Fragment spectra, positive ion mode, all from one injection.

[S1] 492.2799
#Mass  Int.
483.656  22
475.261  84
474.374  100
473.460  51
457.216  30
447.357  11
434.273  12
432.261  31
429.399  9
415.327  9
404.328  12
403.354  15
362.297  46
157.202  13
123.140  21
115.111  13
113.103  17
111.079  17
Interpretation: No annotation. Elutes at 652 s.

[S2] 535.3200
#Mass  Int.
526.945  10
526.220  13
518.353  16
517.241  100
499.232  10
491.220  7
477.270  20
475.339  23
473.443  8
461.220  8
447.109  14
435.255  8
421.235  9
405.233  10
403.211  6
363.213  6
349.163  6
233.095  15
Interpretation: Unassigned. Elutes at 657 s.

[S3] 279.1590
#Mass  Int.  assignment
279.157  42  C16H23O4+ (precursor)
261.223  7
261.149  7  C16H21O3+
243.138  6  C16H19O2+
221.116  6
201.164  4
191.105  7
151.113  4
149.024  100  C8H5O3+
139.113  5  C9H15O+
137.133  4
137.097  13  C9H13O+
135.117  5  C10H15+
123.117  5  C9H15+
123.080  5  C8H11O+
121.102  5  C9H13+
111.044  5  C6H7O2+
109.101  7  C8H13+
Interpretation: Ion C16H23O4+, likely [M+H]+ of C16H22O4; structure open. Class: Benzene and substituted derivatives. Confidence 0.97. Elutes at 658 s.
Possible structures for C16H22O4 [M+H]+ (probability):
- Dibutyl phthalate, CCCCOC(=O)c1ccccc1C(=O)OCCCC: 0.30
- Diisobutyl phthalate, CC(C)COC(=O)c1ccccc1C(=O)OCC(C)C: 0.07
- MEHP, CCCCC(CC)COC(=O)c1ccccc1C(=O)O: 0.06
- Octyl hydrogen phthalate, CCCCCCCCOC(=O)c1ccccc1C(=O)O: 0.05
- not listed: 0.52

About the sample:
Organism: Homo sapiens
Mass spectrometer: LTQ Orbitrap Velos
Method: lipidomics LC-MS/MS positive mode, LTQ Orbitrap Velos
Treatment: mock infection (no virus)
Time: 24 h
Extract: chloroform/methanol lipid phase (MPLEx)
Material: hepatocarcinoma cell line cells
Dataset: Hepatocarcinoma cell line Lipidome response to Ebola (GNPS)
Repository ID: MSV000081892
